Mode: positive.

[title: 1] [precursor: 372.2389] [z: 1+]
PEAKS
[60.081:3181] "C3H10N+"
[67.054:1364] "C5H7+"
[79.054:597] "C6H7+"
[81.070:3530] "C6H9+"
[85.028:3828] "C4H5O2+"
[91.054:530] "C7H7+"
[93.070:677] "C7H9+"
[95.086:751] "C7H11+"
[99.044:600] "C5H7O2+"
[105.070:837] "C8H9+"
[107.086:1091] "C8H11+"
[109.101:1188] "C8H13+"
[121.101:906] "C9H13+"
[122.027:991]
[123.081:557] "C8H11O+"
[123.117:2505] "C9H15+"
[125.096:1065] "C8H13O+"
[133.101:4868] "C10H13+"
[137.060:927] "C8H9O2+"
[144.102:1244] "C7H14NO2+"
[147.117:615] "C11H15+"
[151.112:2228] "C10H15O+"
[169.123:1472] "C10H17O2+"
[197.117:745] "C11H17O3+"
[213.076:1401] "C10H13O5+"
[239.092:759]
[295.154:1231] "C16H23O5+ (loss of C3H11NO)"
[372.239:10000] "precursor"
//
Level 3: CAR 12:2;O2 | C19H33NO6 | [M+H]+. The places of the oxygens and of any double bond are not determined. RT = 6.6 min Energy setting: 35.

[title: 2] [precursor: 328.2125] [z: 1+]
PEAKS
[57.034:327]
[60.081:2327] "C3H10N+"
[69.070:274]
[79.054:314]
[81.070:1837] "C6H9+"
[85.029:6162] "C4H5O2+"
[93.070:2198] "C7H9+"
[95.086:409] "C7H11+"
[107.086:3540] "C8H11+"
[108.090:259]
[111.081:1664] "C7H11O+"
[121.101:1478] "C9H13+"
[123.081:1996] "C8H11O+"
[125.096:8906] "C8H13O+"
[126.100:659]
[131.086:334]
[135.117:617] "C10H15+"
[144.102:823] "C7H14NO2+"
[149.096:1447] "C10H13O+"
[157.050:285]
[167.107:1901] "C10H15O2+"
[168.110:302]
[217.122:920] "C14H17O2+"
[235.133:706] "C14H19O3+ (loss of C3H11NO2)"
[251.128:682] "C14H19O4+ (loss of C3H11NO)"
[253.144:580] "C14H21O4+ (loss of C3H9NO)"
[269.139:950] "C14H21O5+ (loss of C3H9N)"
[328.212:10000] "precursor"
//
Fragments are those of a acylcarnitine. Mass fits CAR 10:2;O, C17H29NO5, as [M+H]+. RT = 6.6 min Energy setting: 35.

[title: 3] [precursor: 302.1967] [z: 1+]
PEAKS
[60.081:2756] "C3H10N+"
[71.086:1124] "C5H11+"
[85.028:9507] "C4H5O2+"
[86.032:388]
[97.101:203]
[99.081:3843] "C6H11O+"
[119.086:919] "C9H11+"
[132.102:344]
[141.091:674] "C8H13O2+"
[144.102:958] "C7H14NO2+"
[145.050:925] "C6H9O4+"
[159.102:983] "C8H15O3+"
[173.071:203]
[174.055:387]
[180.102:230]
[203.143:249]
[227.107:296]
[243.124:804] "C12H19O5+ (loss of C3H9N)"
[257.129:789]
[285.124:364]
[302.197:10000] "precursor"
//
Fragments are those of a acylcarnitine. Mass fits CAR 8:1;O, C15H27NO5, as [M+H]+. RT = 6.6 min Energy setting: 35.

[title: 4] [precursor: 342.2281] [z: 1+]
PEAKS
[57.034:3767] "C3H5O+"
[60.081:3916] "C3H10N+"
[71.049:692] "C4H7O+"
[81.070:2087] "C6H9+"
[83.049:763] "C5H7O+"
[85.028:9390] "C4H5O2+"
[93.070:1229] "C7H9+"
[95.086:3074] "C7H11+"
[105.070:964] "C8H9+"
[107.086:2295] "C8H11+"
[109.065:740] "C7H9O+"
[109.101:693] "C8H13+"
[119.086:864] "C9H11+"
[121.101:3206] "C9H13+"
[125.096:954] "C8H13O+"
[130.050:806] "C5H8NO3+"
[135.117:4404] "C10H15+"
[137.133:1232] "C10H17+"
[139.112:1731] "C9H15O+"
[144.102:1381] "C7H14NO2+"
[145.101:2313] "C11H13+"
[153.128:1918] "C10H17O+"
[155.118:1509]
[163.112:8066] "C11H15O+"
[164.115:1100]
[181.123:5288] "C11H17O2+"
[183.113:986]
[342.228:10000] "precursor"
//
CAR 11:2;O, C18H31NO5, [M+H]+; acylcarnitine by its class-specific fragments. The places of the oxygens and of any double bond are not determined. RT = 6.6 min Energy setting: 35.

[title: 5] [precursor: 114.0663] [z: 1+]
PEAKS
[44.050:1194] "C2H6N+ (loss of C2H2N2O)"
[70.065:63]
[86.071:602] "C3H8N3+ (loss of CO)"
[114.066:10000] "precursor"
//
Likely formula C4H7N3O ([M+H]+, ion C4H8N3O+). RT = 6.6 min Energy setting: 35.
Candidates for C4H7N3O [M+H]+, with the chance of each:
- Creatinine, CN1CC(=O)NC1=N: 0.36
- other: 0.64

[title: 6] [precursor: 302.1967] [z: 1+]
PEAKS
[55.054:252]
[60.081:3042] "C3H10N+"
[71.086:1417] "C5H11+"
[83.086:234]
[85.028:8267] "C4H5O2+"
[86.032:252]
[97.101:357] "C7H13+"
[99.081:3174] "C6H11O+"
[119.086:1135] "C9H11+"
[132.102:341] "C6H14NO2+"
[141.091:547] "C8H13O2+"
[144.102:931] "C7H14NO2+"
[145.050:707] "C6H9O4+"
[146.060:410] "C9H8NO+"
[159.102:892] "C8H15O3+"
[159.116:257]
[161.133:372] "C12H17+"
[173.071:237]
[174.055:445]
[180.102:356]
[185.071:317]
[185.132:302]
[203.143:640] "C14H19O+ (loss of CH9NO4)"
[221.154:525] "C14H21O2+ (loss of CH7NO3)"
[243.124:935] "C12H19O5+ (loss of C3H9N)"
[257.129:893]
[285.124:424]
[302.197:10000] "precursor"
//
Fragments are those of a acylcarnitine. Mass fits CAR 8:1;O, C15H27NO5, as [M+H]+. RT = 6.7 min Energy setting: 35.

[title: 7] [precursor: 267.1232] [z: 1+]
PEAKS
[55.018:1223] "C3H3O+"
[101.023:3181] "C4H5O3+"
[107.086:872] "C8H11+"
[119.086:4133] "C9H11+"
[130.050:790]
[134.097:3245]
[145.102:707] "C11H13+"
[147.080:1199] "C10H11O+"
[149.096:5244] "C10H13O+"
[153.055:1136] "C8H9O3+"
[161.096:917] "C11H13O+"
[162.092:1556]
[163.112:893] "C11H15O+"
[165.055:6108] "C9H9O3+"
[175.112:770] "C12H15O+ (loss of C2H4O4)"
[185.096:853] "C13H13O+ (loss of CH6O4)"
[189.091:2759] "C12H13O2+ (loss of C2H6O3)"
[193.050:2279] "C10H9O4+ (loss of C4H10O)"
[197.129:1326]
[203.107:7300] "C13H15O2+ (loss of CH2O2 + H2O)"
[204.110:947]
[207.102:10000] "C12H15O3+ (loss of C2H4O2)"
[208.105:1409]
[211.060:1361] "C10H11O5+ (loss of C4H8)"
[221.118:4355] "C13H17O3+ (loss of CH2O2)"
[231.102:4065] "C14H15O3+ (loss of 2 H2O)"
[249.112:1953] "C14H17O4+ (loss of H2O)"
[267.123:2783] "precursor"
//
Ion formula probably C14H19O5+. RT = 6.7 min Energy setting: 35.

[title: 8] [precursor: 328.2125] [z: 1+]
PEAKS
[57.034:215]
[60.081:1790] "C3H10N+"
[67.054:501] "C5H7+"
[79.054:398]
[81.070:1908] "C6H9+"
[85.028:2859] "C4H5O2+"
[93.070:357]
[97.101:460] "C7H13+"
[107.086:1688] "C8H11+"
[111.081:305]
[121.101:362]
[123.081:605] "C8H11O+"
[125.096:10000] "C8H13O+"
[126.100:767]
[130.050:209]
[135.117:467] "C10H15+"
[144.102:563] "C7H14NO2+"
[145.049:418] "C6H9O4+"
[149.096:584] "C10H13O+"
[167.107:805] "C10H15O2+"
[185.117:248]
[251.128:259]
[269.139:868] "C14H21O5+ (loss of C3H9N)"
[328.212:8828] "precursor"
//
Composition C17H30NO5+; not identified further. RT = 6.7 min Energy setting: 35.

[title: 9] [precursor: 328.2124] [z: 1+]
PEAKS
[55.054:339]
[57.034:701] "C3H5O+"
[60.081:2260] "C3H10N+"
[67.054:1493] "C5H7+"
[69.070:208]
[79.054:665] "C6H7+"
[81.070:1689] "C6H9+"
[85.028:4666] "C4H5O2+"
[93.070:191]
[97.101:1801] "C7H13+"
[107.086:3105] "C8H11+"
[108.089:189]
[121.101:491] "C9H13+"
[123.080:481] "C8H11O+"
[125.096:9053] "C8H13O+"
[126.100:726]
[131.086:212]
[135.117:247]
[144.102:727] "C7H14NO2+"
[145.050:501] "C6H9O4+"
[149.096:899] "C10H13O+"
[167.107:1171] "C10H15O2+"
[185.117:198]
[251.128:602] "C14H19O4+ (loss of C3H11NO)"
[269.138:565] "C14H21O5+ (loss of C3H9N)"
[328.212:10000] "precursor"
//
Fragments are those of a acylcarnitine. Mass fits CAR 10:2;O, C17H29NO5, as [M+H]+. The places of the oxygens and of any double bond are not determined. RT = 6.7 min Energy setting: 35.

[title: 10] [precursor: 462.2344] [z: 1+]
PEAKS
[85.028:10000] "C4H5O2+"
[95.086:981] "C7H11+"
[97.101:522] "C7H13+"
[105.070:1797] "C8H9+"
[113.024:574] "C5H5O3+"
[119.086:2064] "C9H11+"
[123.081:806] "C8H11O+"
[125.096:702] "C8H13O+"
[127.112:483] "C8H15O+"
[133.101:519] "C10H13+"
[135.117:533] "C10H15+"
[141.018:703] "C6H5O4+"
[145.101:1185] "C11H13+"
[159.029:821] "C6H7O5+"
[159.117:984] "C12H15+"
[173.096:489] "C12H13O+"
[177.163:504] "C13H21+"
[187.148:1261] "C14H19+"
[197.133:1086] "C15H17+"
[203.071:811] "C12H11O3+"
[205.159:959] "C14H21O+"
[215.144:1360] "C15H19O+"
[227.128:973] "C12H19O4+"
[233.154:2808] "C15H21O2+"
[251.164:576] "C15H23O3+"
[286.202:1061] "C15H28NO4+"
[287.126:1193]
[462.234:1232] "precursor"
//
Ion formula probably C21H36NO10+. RT = 6.7 min Energy setting: 35.

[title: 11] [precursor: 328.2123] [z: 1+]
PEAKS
[55.054:450] "C4H7+"
[57.034:920] "C3H5O+"
[60.081:2695] "C3H10N+"
[67.054:2362] "C5H7+"
[79.054:742] "C6H7+"
[81.070:1403] "C6H9+"
[83.049:231]
[85.028:5347] "C4H5O2+"
[86.032:218]
[93.070:195]
[97.101:2253] "C7H13+"
[107.086:4031] "C8H11+"
[108.089:324]
[121.101:842] "C9H13+"
[123.081:301]
[125.096:7539] "C8H13O+"
[126.099:753]
[131.086:263]
[139.112:278]
[144.102:880] "C7H14NO2+"
[145.050:430] "C6H9O4+"
[149.096:1105] "C10H13O+"
[167.107:2026] "C10H15O2+"
[168.110:245]
[213.076:345] "C10H13O5+"
[251.128:773] "C14H19O4+ (loss of C3H11NO)"
[269.139:884] "C14H21O5+ (loss of C3H9N)"
[328.212:10000] "precursor"
//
Lipid: CAR 10:2;O (C17H29NO5, [M+H]+). The places of the oxygens and of any double bond are not determined. RT = 6.7 min Energy setting: 35.

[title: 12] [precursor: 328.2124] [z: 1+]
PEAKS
[55.054:449] "C4H7+"
[57.034:850] "C3H5O+"
[60.081:2507] "C3H10N+"
[67.054:1989] "C5H7+"
[69.070:195]
[79.054:759] "C6H7+"
[81.070:1076] "C6H9+"
[83.049:209]
[85.028:4888] "C4H5O2+"
[86.032:268]
[93.070:202]
[97.101:1631] "C7H13+"
[107.086:2874] "C8H11+"
[121.101:927] "C9H13+"
[125.096:6040] "C8H13O+"
[126.100:448]
[135.117:178]
[139.112:407] "C9H15O+"
[144.102:806] "C7H14NO2+"
[145.049:345] "C6H9O4+"
[149.096:694] "C10H13O+"
[157.050:211]
[167.107:4282] "C10H15O2+"
[168.110:328]
[185.118:380] "C10H17O3+"
[251.129:545] "C14H19O4+ (loss of C3H11NO)"
[269.139:835] "C14H21O5+ (loss of C3H9N)"
[328.212:10000] "precursor"
//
CAR 10:2;O, C17H29NO5, [M+H]+; acylcarnitine by its class-specific fragments. The places of the oxygens and of any double bond are not determined. RT = 6.7 min Energy setting: 35.

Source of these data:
MS platform: Thermo Orbitrap Exploris 480
Sample: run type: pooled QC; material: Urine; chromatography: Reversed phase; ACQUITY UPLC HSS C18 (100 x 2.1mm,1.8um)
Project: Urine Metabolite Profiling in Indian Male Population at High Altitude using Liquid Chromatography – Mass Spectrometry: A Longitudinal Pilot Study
